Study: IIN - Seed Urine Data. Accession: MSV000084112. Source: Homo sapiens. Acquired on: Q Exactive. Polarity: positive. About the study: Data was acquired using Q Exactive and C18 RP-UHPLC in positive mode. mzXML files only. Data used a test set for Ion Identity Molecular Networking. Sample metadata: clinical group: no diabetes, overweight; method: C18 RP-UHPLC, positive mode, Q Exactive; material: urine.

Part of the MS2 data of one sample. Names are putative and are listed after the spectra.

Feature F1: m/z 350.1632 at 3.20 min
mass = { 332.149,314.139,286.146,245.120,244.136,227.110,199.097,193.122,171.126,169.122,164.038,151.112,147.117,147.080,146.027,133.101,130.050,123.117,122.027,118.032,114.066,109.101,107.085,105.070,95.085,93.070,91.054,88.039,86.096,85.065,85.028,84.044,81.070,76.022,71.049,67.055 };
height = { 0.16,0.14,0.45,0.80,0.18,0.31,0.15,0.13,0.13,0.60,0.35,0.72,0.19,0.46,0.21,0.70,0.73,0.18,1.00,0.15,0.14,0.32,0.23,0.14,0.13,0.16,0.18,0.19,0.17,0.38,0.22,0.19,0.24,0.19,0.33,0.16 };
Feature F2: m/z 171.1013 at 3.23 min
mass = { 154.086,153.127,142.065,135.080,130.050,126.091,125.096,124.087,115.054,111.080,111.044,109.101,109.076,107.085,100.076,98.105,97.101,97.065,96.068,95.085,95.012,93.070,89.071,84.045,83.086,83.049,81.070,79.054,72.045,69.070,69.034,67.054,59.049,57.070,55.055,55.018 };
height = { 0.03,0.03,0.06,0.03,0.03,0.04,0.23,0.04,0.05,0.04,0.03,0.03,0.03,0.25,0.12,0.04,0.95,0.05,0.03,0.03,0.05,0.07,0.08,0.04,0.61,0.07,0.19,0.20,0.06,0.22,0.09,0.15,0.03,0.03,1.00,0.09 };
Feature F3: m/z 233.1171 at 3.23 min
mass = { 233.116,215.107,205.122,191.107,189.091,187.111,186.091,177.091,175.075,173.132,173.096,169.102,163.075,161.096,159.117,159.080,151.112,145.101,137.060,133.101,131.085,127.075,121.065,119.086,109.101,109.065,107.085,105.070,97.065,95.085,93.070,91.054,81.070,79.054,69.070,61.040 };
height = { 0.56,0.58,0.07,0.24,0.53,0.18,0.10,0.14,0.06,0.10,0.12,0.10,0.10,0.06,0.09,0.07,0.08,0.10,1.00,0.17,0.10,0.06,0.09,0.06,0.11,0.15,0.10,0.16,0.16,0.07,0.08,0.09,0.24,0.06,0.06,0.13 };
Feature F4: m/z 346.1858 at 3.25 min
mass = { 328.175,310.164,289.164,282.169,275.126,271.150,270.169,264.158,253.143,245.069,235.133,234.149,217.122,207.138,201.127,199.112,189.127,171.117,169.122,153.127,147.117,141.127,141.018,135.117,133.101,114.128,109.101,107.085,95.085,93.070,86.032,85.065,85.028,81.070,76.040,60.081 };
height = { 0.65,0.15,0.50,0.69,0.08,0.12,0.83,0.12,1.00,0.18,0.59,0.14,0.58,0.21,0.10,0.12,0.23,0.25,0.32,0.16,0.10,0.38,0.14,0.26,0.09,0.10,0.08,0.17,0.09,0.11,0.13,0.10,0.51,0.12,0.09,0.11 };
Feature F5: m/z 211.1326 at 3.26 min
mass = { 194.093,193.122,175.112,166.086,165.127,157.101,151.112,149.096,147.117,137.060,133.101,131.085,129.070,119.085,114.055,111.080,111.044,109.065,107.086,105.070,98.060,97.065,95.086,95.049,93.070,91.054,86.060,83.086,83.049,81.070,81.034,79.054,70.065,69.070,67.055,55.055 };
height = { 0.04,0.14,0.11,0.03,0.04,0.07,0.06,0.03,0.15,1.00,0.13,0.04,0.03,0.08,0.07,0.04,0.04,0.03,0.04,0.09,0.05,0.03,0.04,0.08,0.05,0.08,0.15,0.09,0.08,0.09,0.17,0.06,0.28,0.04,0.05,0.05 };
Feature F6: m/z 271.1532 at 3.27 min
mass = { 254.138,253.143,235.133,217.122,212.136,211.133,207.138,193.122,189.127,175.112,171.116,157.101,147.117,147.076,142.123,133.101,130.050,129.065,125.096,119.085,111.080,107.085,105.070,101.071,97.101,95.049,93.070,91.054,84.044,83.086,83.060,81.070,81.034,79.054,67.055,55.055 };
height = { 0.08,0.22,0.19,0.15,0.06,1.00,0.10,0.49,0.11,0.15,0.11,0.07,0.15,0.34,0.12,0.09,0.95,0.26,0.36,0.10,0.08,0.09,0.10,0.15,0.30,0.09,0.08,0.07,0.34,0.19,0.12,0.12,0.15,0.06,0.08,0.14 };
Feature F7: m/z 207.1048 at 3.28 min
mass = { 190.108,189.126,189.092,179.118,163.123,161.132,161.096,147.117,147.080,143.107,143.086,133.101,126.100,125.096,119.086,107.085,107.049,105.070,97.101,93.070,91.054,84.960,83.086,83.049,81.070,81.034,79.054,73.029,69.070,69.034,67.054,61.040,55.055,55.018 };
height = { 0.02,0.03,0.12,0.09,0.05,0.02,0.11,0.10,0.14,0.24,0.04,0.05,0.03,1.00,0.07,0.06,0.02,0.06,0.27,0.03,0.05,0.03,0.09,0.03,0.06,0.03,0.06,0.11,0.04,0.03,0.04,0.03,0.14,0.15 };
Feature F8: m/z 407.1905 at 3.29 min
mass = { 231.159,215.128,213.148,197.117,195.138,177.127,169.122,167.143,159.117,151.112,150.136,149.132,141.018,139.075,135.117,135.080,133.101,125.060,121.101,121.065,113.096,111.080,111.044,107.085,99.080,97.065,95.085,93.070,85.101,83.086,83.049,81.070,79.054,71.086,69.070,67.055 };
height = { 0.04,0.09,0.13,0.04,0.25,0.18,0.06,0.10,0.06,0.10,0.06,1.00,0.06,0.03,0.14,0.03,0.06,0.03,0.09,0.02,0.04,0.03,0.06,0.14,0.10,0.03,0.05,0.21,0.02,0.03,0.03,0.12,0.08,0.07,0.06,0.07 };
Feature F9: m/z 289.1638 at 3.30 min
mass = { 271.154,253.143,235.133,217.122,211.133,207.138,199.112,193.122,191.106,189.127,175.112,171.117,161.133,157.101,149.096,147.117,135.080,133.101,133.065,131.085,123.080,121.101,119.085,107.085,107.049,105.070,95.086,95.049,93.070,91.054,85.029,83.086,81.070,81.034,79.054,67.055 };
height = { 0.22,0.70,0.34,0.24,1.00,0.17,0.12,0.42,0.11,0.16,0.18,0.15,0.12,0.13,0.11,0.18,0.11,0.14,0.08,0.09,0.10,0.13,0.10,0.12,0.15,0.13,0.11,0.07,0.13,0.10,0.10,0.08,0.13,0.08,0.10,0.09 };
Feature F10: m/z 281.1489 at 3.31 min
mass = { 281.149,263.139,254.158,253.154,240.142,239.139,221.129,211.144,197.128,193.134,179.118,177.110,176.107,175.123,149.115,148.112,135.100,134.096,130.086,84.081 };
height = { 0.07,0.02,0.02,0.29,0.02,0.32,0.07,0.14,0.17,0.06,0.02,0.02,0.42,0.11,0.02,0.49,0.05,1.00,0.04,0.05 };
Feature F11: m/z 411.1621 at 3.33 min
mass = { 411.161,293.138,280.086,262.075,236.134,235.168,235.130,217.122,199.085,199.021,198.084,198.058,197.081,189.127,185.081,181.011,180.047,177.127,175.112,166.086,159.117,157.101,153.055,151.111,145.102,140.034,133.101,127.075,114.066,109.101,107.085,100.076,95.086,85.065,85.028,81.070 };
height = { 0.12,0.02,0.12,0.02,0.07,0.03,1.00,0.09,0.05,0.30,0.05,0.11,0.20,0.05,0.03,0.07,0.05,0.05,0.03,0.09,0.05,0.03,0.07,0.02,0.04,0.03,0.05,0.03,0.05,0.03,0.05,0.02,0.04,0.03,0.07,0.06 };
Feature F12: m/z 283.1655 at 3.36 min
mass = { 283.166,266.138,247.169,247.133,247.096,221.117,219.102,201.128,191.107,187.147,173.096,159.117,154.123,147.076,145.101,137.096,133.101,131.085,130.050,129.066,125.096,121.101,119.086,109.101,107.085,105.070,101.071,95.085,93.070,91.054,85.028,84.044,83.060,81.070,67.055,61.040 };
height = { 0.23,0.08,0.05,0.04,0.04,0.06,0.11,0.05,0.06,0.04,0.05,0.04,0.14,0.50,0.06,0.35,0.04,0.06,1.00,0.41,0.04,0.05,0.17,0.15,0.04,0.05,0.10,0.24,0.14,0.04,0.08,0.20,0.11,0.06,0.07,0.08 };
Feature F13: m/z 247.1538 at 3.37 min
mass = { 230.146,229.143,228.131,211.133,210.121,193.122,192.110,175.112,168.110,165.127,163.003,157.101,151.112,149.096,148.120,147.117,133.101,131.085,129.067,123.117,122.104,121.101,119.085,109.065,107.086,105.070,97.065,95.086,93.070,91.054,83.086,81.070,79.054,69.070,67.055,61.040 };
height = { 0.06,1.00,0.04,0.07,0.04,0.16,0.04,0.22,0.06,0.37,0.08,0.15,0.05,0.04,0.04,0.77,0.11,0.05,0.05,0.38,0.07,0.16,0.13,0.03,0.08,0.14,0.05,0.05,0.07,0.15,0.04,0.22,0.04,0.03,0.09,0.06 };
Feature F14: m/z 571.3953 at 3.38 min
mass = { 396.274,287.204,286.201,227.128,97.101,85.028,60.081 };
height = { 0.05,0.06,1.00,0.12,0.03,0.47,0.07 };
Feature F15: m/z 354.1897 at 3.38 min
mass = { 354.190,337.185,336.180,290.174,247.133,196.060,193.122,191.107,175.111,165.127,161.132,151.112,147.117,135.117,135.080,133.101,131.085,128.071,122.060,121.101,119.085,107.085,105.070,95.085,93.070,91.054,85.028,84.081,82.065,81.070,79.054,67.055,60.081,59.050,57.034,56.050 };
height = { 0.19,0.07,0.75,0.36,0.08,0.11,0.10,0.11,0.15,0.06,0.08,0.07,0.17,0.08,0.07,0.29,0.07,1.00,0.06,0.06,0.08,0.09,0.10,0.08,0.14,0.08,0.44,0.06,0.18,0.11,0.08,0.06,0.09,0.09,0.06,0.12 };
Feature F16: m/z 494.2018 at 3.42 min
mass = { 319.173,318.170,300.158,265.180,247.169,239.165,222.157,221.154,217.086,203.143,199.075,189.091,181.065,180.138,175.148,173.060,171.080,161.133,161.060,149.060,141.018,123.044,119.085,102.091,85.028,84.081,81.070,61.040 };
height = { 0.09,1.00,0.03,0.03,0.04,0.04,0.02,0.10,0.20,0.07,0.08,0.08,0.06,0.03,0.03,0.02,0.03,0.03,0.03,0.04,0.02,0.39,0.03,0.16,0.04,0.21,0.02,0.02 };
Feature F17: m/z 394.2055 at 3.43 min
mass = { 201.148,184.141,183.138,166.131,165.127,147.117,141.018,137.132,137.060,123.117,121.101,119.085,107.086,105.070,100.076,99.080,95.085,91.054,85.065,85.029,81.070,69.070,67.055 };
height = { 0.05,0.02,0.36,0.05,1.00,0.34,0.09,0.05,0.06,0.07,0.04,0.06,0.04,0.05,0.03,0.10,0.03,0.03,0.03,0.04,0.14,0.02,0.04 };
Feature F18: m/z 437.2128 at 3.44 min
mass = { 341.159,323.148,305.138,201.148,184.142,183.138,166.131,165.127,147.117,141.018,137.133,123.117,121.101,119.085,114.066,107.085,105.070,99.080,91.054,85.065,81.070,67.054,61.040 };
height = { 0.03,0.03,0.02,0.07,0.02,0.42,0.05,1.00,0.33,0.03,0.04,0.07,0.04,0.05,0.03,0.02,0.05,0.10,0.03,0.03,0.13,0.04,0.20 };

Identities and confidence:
F1 (350.1632): Ion C15H28NO6S+, likely [M+H]+ of C15H27NO6S; structure open. Likely class: Carboxylic acids and derivatives.
F2 (171.1013): The ion is C9H15O3+.
Chance of each structure: Azelaic acid, O=C(O)CCCCCCCC(=O)O as [M+H-H2O]+ 0.23 | 3-pentan-3-yloxolane-2,5-dione, CCC(CC)C1CC(=O)OC1=O as [M+H]+ 0.04 | none of these 0.73
F3 (233.1171): The ion is C14H17O3+.
F4 (346.1858): The ion is C16H28NO7+.
F5 (211.1326): Precursor ion composition C12H19O3+; no structure assigned. Co-elutes with F6, which gives this ion as a fragment: possibly formed in the source.
F6 (271.1532): The ion is C14H23O5+. Another ion of the same compound would help confirm this.
F7 (207.1048): Ion C9H19O3S+, likely [M+H]+ of C9H18O3S; structure open.
Chance of each structure for C9H18O3S [M+H]+: C[S+]([O-])CCCCCCCC(=O)O (in silico) 0.12 | none of these 0.88
F8 (407.1905): The ion is C18H31O10+.
F9 (289.1638): The ion is C14H25O6+. May be an in-source fragment of F4.
F10 (281.1489): Ion C14H21N2O4+, likely [M+H]+ of C14H20N2O4; structure open. Likely class: Carboxylic acids and derivatives.
Chance of each structure for C14H20N2O4 [M+H]+: CC(=O)NC(CCCCn1c(C)ccc1C=O)C(=O)O (in silico) 0.14 | CC(=O)NC1C=CC(CCC(NC(C)=O)C(=O)O)C=C1 0.09 | CC(=O)NC(CCCCn1cccc1C(C)=O)C(=O)O (in silico) 0.04 | none of these 0.73
F11 (411.1621): Ion C18H28NaO9+, likely [M+Na]+ of C18H28O9; structure open.
F12 (283.1655): The ion is C14H23N2O4+. Likely class: Carboxylic acids and derivatives.
F13 (247.1538): Ion C12H23O5+, likely [M+H]+ of C12H22O5; structure open.
Chance of each structure for C12H22O5 [M+H]+: 3-hydroxydodecanedioic acid, O=C(O)CCCCCCCCC(O)CC(=O)O 0.30 | 6-hydroxydodecanedioic acid, O=C(O)CCCCCC(O)CCCCC(=O)O 0.08 | 5-hydroxydodecanedioic acid, O=C(O)CCCCCCC(O)CCCC(=O)O 0.05 | none of these 0.57
F14 (571.3953): The ion is C30H55N2O8+. Likely class: Fatty Acyls.
F15 (354.1897): Tentative composition C18H28NO6+.
F16 (494.2018): The ion is C24H32NO10+.
F17 (394.2055): Ion C17H32NO9+, likely [M+NH4]+ of C17H28O9; structure open.
F18 (437.2128): The ion is C18H33N2O10+. Another ion of the same compound would help confirm this.
